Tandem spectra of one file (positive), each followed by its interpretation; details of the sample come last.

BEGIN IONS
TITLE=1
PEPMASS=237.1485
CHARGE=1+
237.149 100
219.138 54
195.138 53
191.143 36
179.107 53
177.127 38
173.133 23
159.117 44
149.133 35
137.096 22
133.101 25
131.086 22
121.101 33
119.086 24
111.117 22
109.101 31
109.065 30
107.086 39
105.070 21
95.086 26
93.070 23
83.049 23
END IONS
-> C14H21O3+; most likely C14H20O3 as [M+H]+. No structure assigned. Retention time: 8.4 min.
Peak assignments: m/z 83.049 C5H7O+; m/z 93.070 C7H9+; m/z 95.086 C7H11+; m/z 105.070 C8H9+; m/z 107.086 C8H11+; m/z 109.065 C7H9O+; m/z 109.101 C8H13+; m/z 111.117 C8H15+; m/z 119.086 C9H11+; m/z 121.101 C9H13+; m/z 131.086 C10H11+; m/z 133.101 C10H13+; m/z 137.096 C9H13O+; m/z 149.133 C11H17+ loss of C3H4O3; m/z 159.117 C12H15+ loss of C2H6O3; m/z 173.133 C13H17+ loss of CH2O2 + H2O; m/z 177.127 C12H17O+ loss of C2H4O2; m/z 179.107 C11H15O2+ loss of C3H6O; m/z 191.143 C13H19O+ loss of CH2O2; m/z 195.138 C12H19O2+ loss of C2H2O; m/z 219.138 C14H19O2+ loss of H2O; m/z 237.149 C14H21O3+ precursor

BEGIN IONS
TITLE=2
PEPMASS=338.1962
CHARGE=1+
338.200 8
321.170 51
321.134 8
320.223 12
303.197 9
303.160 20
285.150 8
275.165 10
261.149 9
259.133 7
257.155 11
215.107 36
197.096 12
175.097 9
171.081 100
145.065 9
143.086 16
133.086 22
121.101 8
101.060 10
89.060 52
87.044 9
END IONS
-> C18H28NO5+; most likely C18H24O5 as [M+NH4]+. No structure assigned. Retention time: 8.2 min.
Structure candidates for C18H24O5 [M+NH4]+, most likely first: 2-[2-[2-(2-naphthalen-2-yloxyethoxy)ethoxy]ethoxy]ethanol, OCCOCCOCCOCCOc1ccc2ccccc2c1: 0.35; OCCOCCOCCOCCOc1cccc2ccccc12 (in silico): 0.09; something else: 0.56
Peak assignments: m/z 87.044 C4H7O2+; m/z 101.060 C5H9O2+; m/z 121.101 C9H13+; m/z 143.086 C11H11+; m/z 145.065 C10H9O+; m/z 171.081 C12H11O+; m/z 175.097 C8H15O4+; m/z 257.155 C17H21O2+ loss of CH7NO3; m/z 259.133 C16H19O3+ loss of C2H9NO2; m/z 261.149 C16H21O3+ loss of C2H7NO2; m/z 321.170 C18H25O5+ loss of NH3; m/z 338.200 C18H28NO5+ precursor

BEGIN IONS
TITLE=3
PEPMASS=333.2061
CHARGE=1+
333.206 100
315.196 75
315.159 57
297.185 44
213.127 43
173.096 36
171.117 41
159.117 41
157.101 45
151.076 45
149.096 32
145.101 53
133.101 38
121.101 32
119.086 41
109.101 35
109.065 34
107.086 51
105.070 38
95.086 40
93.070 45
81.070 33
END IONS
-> The ion is C20H29O4+. Retention time: 8.4 min.
Peak assignments: m/z 81.070 C6H9+; m/z 93.070 C7H9+; m/z 95.086 C7H11+; m/z 105.070 C8H9+; m/z 107.086 C8H11+; m/z 109.065 C7H9O+; m/z 109.101 C8H13+; m/z 119.086 C9H11+; m/z 121.101 C9H13+; m/z 133.101 C10H13+; m/z 145.101 C11H13+; m/z 149.096 C10H13O+; m/z 151.076 C9H11O2+; m/z 157.101 C12H13+; m/z 159.117 C12H15+; m/z 171.117 C13H15+; m/z 173.096 C12H13O+; m/z 213.127 C15H17O+; m/z 297.185 C20H25O2+ loss of 2 H2O; m/z 315.196 C20H27O3+ loss of H2O; m/z 333.206 C20H29O4+ precursor

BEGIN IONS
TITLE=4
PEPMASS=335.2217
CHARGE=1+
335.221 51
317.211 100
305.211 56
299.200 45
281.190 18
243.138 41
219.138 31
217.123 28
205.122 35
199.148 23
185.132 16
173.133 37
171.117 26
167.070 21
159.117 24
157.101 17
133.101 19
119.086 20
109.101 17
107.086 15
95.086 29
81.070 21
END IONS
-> C20H31O4+; most likely C20H30O4 as [M+H]+. No structure assigned. Retention time: 8.2 min.
Peak assignments: m/z 81.070 C6H9+; m/z 95.086 C7H11+; m/z 107.086 C8H11+; m/z 109.101 C8H13+; m/z 119.086 C9H11+; m/z 133.101 C10H13+; m/z 157.101 C12H13+; m/z 159.117 C12H15+; m/z 167.070 C9H11O3+; m/z 171.117 C13H15+; m/z 173.133 C13H17+; m/z 185.132 C14H17+; m/z 199.148 C15H19+; m/z 205.122 C13H17O2+; m/z 217.123 C14H17O2+; m/z 219.138 C14H19O2+; m/z 281.190 C20H25O+ loss of 3 H2O; m/z 299.200 C20H27O2+ loss of 2 H2O; m/z 305.211 C19H29O3+ loss of CH2O; m/z 317.211 C20H29O3+ loss of H2O; m/z 335.221 C20H31O4+ precursor

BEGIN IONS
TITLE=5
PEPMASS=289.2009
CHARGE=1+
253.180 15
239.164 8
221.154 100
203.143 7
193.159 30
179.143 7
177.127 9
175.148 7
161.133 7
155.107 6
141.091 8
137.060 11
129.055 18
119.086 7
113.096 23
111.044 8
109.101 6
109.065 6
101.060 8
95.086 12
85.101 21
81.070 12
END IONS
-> C15H29O5+; most likely C15H28O5 as [M+H]+. No structure assigned. Retention time: 8.2 min.
Peak assignments: m/z 81.070 C6H9+; m/z 85.101 C6H13+; m/z 95.086 C7H11+; m/z 101.060 C5H9O2+; m/z 109.065 C7H9O+; m/z 109.101 C8H13+; m/z 111.044 C6H7O2+; m/z 113.096 C7H13O+; m/z 119.086 C9H11+; m/z 129.055 C6H9O3+; m/z 137.060 C8H9O2+; m/z 141.091 C8H13O2+; m/z 155.107 C9H15O2+; m/z 161.133 C12H17+; m/z 175.148 C13H19+; m/z 177.127 C12H17O+; m/z 179.143 C12H19O+; m/z 193.159 C13H21O+ loss of C2H8O4; m/z 203.143 C14H19O+ loss of CH10O4; m/z 221.154 C14H21O2+ loss of CH8O3; m/z 239.164 C14H23O3+ loss of CH6O2; m/z 253.180 C15H25O3+ loss of 2 H2O

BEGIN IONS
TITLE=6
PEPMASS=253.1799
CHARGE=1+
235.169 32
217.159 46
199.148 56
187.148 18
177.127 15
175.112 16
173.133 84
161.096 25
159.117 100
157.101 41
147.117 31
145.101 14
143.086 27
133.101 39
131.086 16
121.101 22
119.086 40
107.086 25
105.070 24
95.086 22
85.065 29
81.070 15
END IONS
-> C15H25O3+; most likely C15H24O3 as [M+H]+. No structure assigned. Retention time: 8.1 min.
Peak assignments: m/z 81.070 C6H9+; m/z 85.065 C5H9O+; m/z 95.086 C7H11+; m/z 105.070 C8H9+; m/z 107.086 C8H11+; m/z 119.086 C9H11+; m/z 121.101 C9H13+; m/z 131.086 C10H11+; m/z 133.101 C10H13+; m/z 147.117 C11H15+; m/z 157.101 C12H13+ loss of C3H12O3; m/z 159.117 C12H15+ loss of C3H10O3; m/z 173.133 C13H17+ loss of C2H8O3; m/z 175.112 C12H15O+ loss of C3H10O2; m/z 177.127 C12H17O+ loss of C3H8O2; m/z 187.148 C14H19+ loss of CH6O3; m/z 199.148 C15H19+ loss of 3 H2O; m/z 217.159 C15H21O+ loss of 2 H2O; m/z 235.169 C15H23O2+ loss of H2O

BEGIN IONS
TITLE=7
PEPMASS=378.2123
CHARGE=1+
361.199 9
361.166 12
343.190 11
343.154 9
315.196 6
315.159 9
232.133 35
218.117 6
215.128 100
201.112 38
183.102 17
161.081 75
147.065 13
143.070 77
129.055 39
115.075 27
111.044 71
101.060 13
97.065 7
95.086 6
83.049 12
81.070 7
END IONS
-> The ion is C17H32NO8+. Likely class: Carboxylic acids and derivatives. Retention time: 8.2 min.
Peak assignments: m/z 81.070 C6H9+; m/z 83.049 C5H7O+; m/z 95.086 C7H11+; m/z 97.065 C6H9O+; m/z 101.060 C5H9O2+; m/z 111.044 C6H7O2+; m/z 115.075 C6H11O2+; m/z 129.055 C6H9O3+; m/z 143.070 C7H11O3+; m/z 147.065 C6H11O4+; m/z 161.081 C7H13O4+; m/z 183.102 C10H15O3+; m/z 201.112 C10H17O4+; m/z 215.128 C11H19O4+; m/z 232.133 C14H18NO2+

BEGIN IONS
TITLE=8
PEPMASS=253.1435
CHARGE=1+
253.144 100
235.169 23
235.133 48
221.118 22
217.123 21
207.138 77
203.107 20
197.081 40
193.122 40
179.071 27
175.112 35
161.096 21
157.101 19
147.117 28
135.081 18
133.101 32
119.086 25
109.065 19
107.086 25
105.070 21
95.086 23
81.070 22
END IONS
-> C14H21O4+; most likely C14H20O4 as [M+H]+. No structure assigned. Retention time: 8.3 min.
Peak assignments: m/z 81.070 C6H9+; m/z 95.086 C7H11+; m/z 105.070 C8H9+; m/z 107.086 C8H11+; m/z 109.065 C7H9O+; m/z 119.086 C9H11+; m/z 133.101 C10H13+; m/z 135.081 C9H11O+; m/z 147.117 C11H15+; m/z 157.101 C12H13+ loss of C2H8O4; m/z 161.096 C11H13O+ loss of C3H8O3; m/z 175.112 C12H15O+ loss of C2H6O3; m/z 179.071 C10H11O3+ loss of C4H10O; m/z 193.122 C12H17O2+ loss of C2H4O2; m/z 197.081 C10H13O4+ loss of C4H8; m/z 203.107 C13H15O2+ loss of CH6O2; m/z 207.138 C13H19O2+ loss of CH2O2; m/z 217.123 C14H17O2+ loss of 2 H2O; m/z 221.118 C13H17O3+ loss of CH4O; m/z 235.133 C14H19O3+ loss of H2O; m/z 253.144 C14H21O4+ precursor

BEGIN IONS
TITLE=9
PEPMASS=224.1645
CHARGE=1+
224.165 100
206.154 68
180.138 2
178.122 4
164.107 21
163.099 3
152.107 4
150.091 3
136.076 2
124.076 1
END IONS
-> C13H22NO2+; most likely C13H21NO2 as [M+H]+. No structure assigned. Retention time: 8.1 min.
Peak assignments: m/z 150.091 C9H12NO+ loss of C4H10O; m/z 152.107 C9H14NO+ loss of C4H8O; m/z 164.107 C10H14NO+ loss of C3H8O; m/z 178.122 C11H16NO+ loss of C2H6O; m/z 206.154 C13H20NO+ loss of H2O; m/z 224.165 C13H22NO2+ precursor

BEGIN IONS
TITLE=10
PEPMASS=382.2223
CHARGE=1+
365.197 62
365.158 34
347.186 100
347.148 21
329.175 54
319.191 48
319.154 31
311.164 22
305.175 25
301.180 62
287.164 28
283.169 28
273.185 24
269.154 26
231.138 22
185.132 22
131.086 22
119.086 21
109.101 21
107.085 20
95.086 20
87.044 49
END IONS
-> C20H32NO6+; most likely C20H28O6 as [M+NH4]+. No structure assigned. Retention time: 8.1 min.
Peak assignments: m/z 87.044 C4H7O2+; m/z 95.086 C7H11+; m/z 107.085 C8H11+; m/z 109.101 C8H13+; m/z 119.086 C9H11+; m/z 131.086 C10H11+; m/z 185.132 C14H17+; m/z 231.138 C15H19O2+; m/z 269.154 C18H21O2+; m/z 273.185 C18H25O2+; m/z 283.169 C19H23O2+ loss of CH9NO4; m/z 287.164 C18H23O3+ loss of C2H9NO3; m/z 301.180 C19H25O3+ loss of CH7NO3; m/z 305.175 C18H25O4+ loss of C2H7NO2; m/z 311.164 C20H23O3+ loss of H9NO3; m/z 319.154 C18H23O5+ loss of C2H9NO; m/z 319.191 C19H27O4+ loss of CH5NO2; m/z 329.175 C20H25O4+ loss of 2 H2O + NH3; m/z 347.186 C20H27O5+ loss of H2O + NH3; m/z 365.197 C20H29O6+ loss of NH3

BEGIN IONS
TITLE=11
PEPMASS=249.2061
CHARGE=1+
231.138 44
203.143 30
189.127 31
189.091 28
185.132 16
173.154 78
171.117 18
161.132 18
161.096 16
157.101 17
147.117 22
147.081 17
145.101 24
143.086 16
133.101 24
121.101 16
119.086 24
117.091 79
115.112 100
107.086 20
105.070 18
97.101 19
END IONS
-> C13H29O4+; most likely C13H28O4 as [M+H]+. No structure assigned. Retention time: 8.2 min.
Peak assignments: m/z 97.101 C7H13+; m/z 105.070 C8H9+; m/z 107.086 C8H11+; m/z 115.112 C7H15O+; m/z 117.091 C6H13O2+; m/z 119.086 C9H11+; m/z 121.101 C9H13+; m/z 133.101 C10H13+; m/z 147.117 C11H15+; m/z 161.132 C12H17+ loss of CH12O4; m/z 173.154 C10H21O2+ loss of C3H8O2

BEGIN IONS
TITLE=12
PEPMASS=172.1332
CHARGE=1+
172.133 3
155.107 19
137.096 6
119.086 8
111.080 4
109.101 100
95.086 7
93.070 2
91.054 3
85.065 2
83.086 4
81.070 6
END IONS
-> C9H18NO2+; most likely C9H14O2 as [M+NH4]+. No structure assigned. Retention time: 8.1 min.
Peak assignments: m/z 81.070 C6H9+ loss of C3H9NO2; m/z 83.086 C6H11+ loss of C3H7NO2; m/z 95.086 C7H11+ loss of C2H7NO2; m/z 109.101 C8H13+ loss of CH5NO2; m/z 119.086 C9H11+ loss of 2 H2O + NH3; m/z 137.096 C9H13O+ loss of H2O + NH3; m/z 155.107 C9H15O2+ loss of NH3; m/z 172.133 C9H18NO2+ precursor

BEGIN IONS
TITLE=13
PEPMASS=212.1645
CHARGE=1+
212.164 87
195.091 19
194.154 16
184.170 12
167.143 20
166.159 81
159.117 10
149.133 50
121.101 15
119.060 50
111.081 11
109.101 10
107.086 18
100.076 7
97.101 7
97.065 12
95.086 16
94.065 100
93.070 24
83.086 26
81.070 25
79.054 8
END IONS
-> The ion is C12H22NO2+. Retention time: 8.4 min.
Structure candidates, most likely first: azacyclotridecane-2,13-dione, O=C1CCCCCCCCCCC(=O)N1 as [M+H]+: 0.16; 12-amino-12-oxododecanoic acid, NC(=O)CCCCCCCCCCC(=O)O as [M+H-H2O]+ (in silico): 0.09; something else: 0.75
Peak assignments: m/z 79.054 C6H7+; m/z 81.070 C6H9+; m/z 83.086 C6H11+; m/z 93.070 C7H9+; m/z 94.065 C6H8N+; m/z 95.086 C7H11+; m/z 97.065 C6H9O+; m/z 97.101 C7H13+; m/z 100.076 C5H10NO+; m/z 107.086 C8H11+; m/z 109.101 C8H13+; m/z 111.081 C7H11O+; m/z 121.101 C9H13+ loss of C3H9NO2; m/z 149.133 C11H17+ loss of CH5NO2; m/z 159.117 C12H15+ loss of 2 H2O + NH3; m/z 166.159 C11H20N+ loss of CH2O2; m/z 167.143 C11H19O+ loss of CH3NO; m/z 184.170 C11H22NO+ loss of CO; m/z 194.154 C12H20NO+ loss of H2O; m/z 212.164 C12H22NO2+ precursor

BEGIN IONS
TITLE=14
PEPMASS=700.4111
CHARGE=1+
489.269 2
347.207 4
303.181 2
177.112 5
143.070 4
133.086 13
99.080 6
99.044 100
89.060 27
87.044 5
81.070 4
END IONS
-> C32H62NO15+; most likely C32H58O15 as [M+NH4]+. No structure assigned. Retention time: 8.4 min.
Peak assignments: m/z 81.070 C6H9+; m/z 87.044 C4H7O2+; m/z 89.060 C4H9O2+; m/z 99.044 C5H7O2+; m/z 99.080 C6H11O+; m/z 133.086 C6H13O3+; m/z 177.112 C8H17O4+

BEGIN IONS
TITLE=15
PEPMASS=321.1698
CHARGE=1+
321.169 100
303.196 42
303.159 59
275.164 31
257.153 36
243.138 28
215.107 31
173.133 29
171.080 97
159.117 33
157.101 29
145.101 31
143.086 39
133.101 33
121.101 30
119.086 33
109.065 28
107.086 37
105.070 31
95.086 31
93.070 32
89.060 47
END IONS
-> The ion is C18H25O5+. Retention time: 8.2 min.
Peak assignments: m/z 93.070 C7H9+; m/z 95.086 C7H11+; m/z 105.070 C8H9+; m/z 107.086 C8H11+; m/z 109.065 C7H9O+; m/z 119.086 C9H11+; m/z 121.101 C9H13+; m/z 133.101 C10H13+; m/z 143.086 C11H11+; m/z 145.101 C11H13+; m/z 157.101 C12H13+; m/z 159.117 C12H15+; m/z 171.080 C12H11O+; m/z 173.133 C13H17+; m/z 215.107 C14H15O2+; m/z 243.138 C16H19O2+ loss of C2H6O3; m/z 257.153 C17H21O2+ loss of CH2O2 + H2O; m/z 275.164 C17H23O3+ loss of CH2O2; m/z 303.159 C18H23O4+ loss of H2O; m/z 321.169 C18H25O5+ precursor

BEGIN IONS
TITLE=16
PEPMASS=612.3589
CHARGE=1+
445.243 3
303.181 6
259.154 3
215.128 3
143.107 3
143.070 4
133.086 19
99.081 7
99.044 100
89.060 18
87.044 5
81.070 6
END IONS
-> C28H54NO13+; most likely C28H50O13 as [M+NH4]+. No structure assigned. Likely class: Carboxylic acids and derivatives. Retention time: 8.3 min.
Peak assignments: m/z 81.070 C6H9+; m/z 87.044 C4H7O2+; m/z 89.060 C4H9O2+; m/z 99.044 C5H7O2+; m/z 99.081 C6H11O+; m/z 133.086 C6H13O3+; m/z 303.181 C15H27O6+

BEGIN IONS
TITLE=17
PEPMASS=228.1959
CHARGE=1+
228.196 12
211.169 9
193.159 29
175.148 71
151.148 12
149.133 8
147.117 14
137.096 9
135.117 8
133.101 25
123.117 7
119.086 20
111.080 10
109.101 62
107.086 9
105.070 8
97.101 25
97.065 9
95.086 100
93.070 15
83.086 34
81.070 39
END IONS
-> The ion is C13H26NO2+. Retention time: 8.2 min.
Peak assignments: m/z 81.070 C6H9+; m/z 83.086 C6H11+; m/z 93.070 C7H9+; m/z 95.086 C7H11+; m/z 97.065 C6H9O+; m/z 97.101 C7H13+; m/z 105.070 C8H9+; m/z 107.086 C8H11+; m/z 109.101 C8H13+; m/z 111.080 C7H11O+; m/z 119.086 C9H11+; m/z 123.117 C9H15+; m/z 133.101 C10H13+ loss of C3H13NO2; m/z 135.117 C10H15+ loss of C3H11NO2; m/z 147.117 C11H15+ loss of C2H11NO2; m/z 149.133 C11H17+ loss of C2H9NO2; m/z 151.148 C11H19+ loss of C2H7NO2; m/z 175.148 C13H19+ loss of 2 H2O + NH3; m/z 193.159 C13H21O+ loss of H2O + NH3; m/z 211.169 C13H23O2+ loss of NH3; m/z 228.196 C13H26NO2+ precursor

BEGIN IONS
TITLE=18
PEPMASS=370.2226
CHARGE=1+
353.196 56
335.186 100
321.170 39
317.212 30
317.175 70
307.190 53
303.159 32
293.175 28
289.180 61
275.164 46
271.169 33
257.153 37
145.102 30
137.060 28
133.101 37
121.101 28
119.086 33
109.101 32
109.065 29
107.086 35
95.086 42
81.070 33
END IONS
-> C19H32NO6+; most likely C19H28O6 as [M+NH4]+. No structure assigned. Retention time: 8.3 min.
Peak assignments: m/z 81.070 C6H9+; m/z 95.086 C7H11+; m/z 107.086 C8H11+; m/z 109.065 C7H9O+; m/z 109.101 C8H13+; m/z 119.086 C9H11+; m/z 121.101 C9H13+; m/z 133.101 C10H13+; m/z 137.060 C8H9O2+; m/z 145.102 C11H13+; m/z 257.153 C17H21O2+; m/z 271.169 C18H23O2+ loss of CH9NO4; m/z 275.164 C17H23O3+ loss of C2H9NO3; m/z 289.180 C18H25O3+ loss of CH7NO3; m/z 293.175 C17H25O4+ loss of C2H7NO2; m/z 303.159 C18H23O4+ loss of CH9NO2; m/z 307.190 C18H27O4+ loss of CH5NO2; m/z 317.175 C19H25O4+ loss of 2 H2O + NH3; m/z 321.170 C18H25O5+ loss of CH7NO; m/z 335.186 C19H27O5+ loss of H2O + NH3; m/z 353.196 C19H29O6+ loss of NH3

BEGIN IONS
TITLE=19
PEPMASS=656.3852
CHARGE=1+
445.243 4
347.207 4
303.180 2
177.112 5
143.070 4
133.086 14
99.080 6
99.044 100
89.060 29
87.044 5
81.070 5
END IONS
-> C30H58NO14+; most likely C30H54O14 as [M+NH4]+. No structure assigned. Likely class: Carboxylic acids and derivatives. Retention time: 8.4 min.
Peak assignments: m/z 81.070 C6H9+; m/z 87.044 C4H7O2+; m/z 89.060 C4H9O2+; m/z 99.044 C5H7O2+; m/z 99.080 C6H11O+; m/z 133.086 C6H13O3+; m/z 177.112 C8H17O4+; m/z 347.207 C17H31O7+

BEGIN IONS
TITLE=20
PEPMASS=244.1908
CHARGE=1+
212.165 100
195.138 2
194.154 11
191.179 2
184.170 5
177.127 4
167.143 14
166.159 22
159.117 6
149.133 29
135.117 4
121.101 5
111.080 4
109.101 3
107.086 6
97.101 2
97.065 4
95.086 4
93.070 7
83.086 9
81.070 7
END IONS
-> C13H26NO3+; most likely C13H25NO3 as [M+H]+. No structure assigned. Retention time: 8.4 min.
Peak assignments: m/z 81.070 C6H9+; m/z 83.086 C6H11+; m/z 93.070 C7H9+; m/z 95.086 C7H11+; m/z 97.065 C6H9O+; m/z 107.086 C8H11+; m/z 111.080 C7H11O+; m/z 121.101 C9H13+; m/z 135.117 C10H15+; m/z 149.133 C11H17+ loss of C2H9NO3; m/z 159.117 C12H15+ loss of CH11NO3; m/z 166.159 C11H20N+ loss of C2H6O3; m/z 167.143 C11H19O+ loss of C2H7NO2; m/z 184.170 C11H22NO+ loss of C2H4O2; m/z 194.154 C12H20NO+ loss of CH6O2; m/z 212.165 C12H22NO2+ loss of CH4O

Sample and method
Source given for the study: environmental samples
Instrument: Q Exactive
Study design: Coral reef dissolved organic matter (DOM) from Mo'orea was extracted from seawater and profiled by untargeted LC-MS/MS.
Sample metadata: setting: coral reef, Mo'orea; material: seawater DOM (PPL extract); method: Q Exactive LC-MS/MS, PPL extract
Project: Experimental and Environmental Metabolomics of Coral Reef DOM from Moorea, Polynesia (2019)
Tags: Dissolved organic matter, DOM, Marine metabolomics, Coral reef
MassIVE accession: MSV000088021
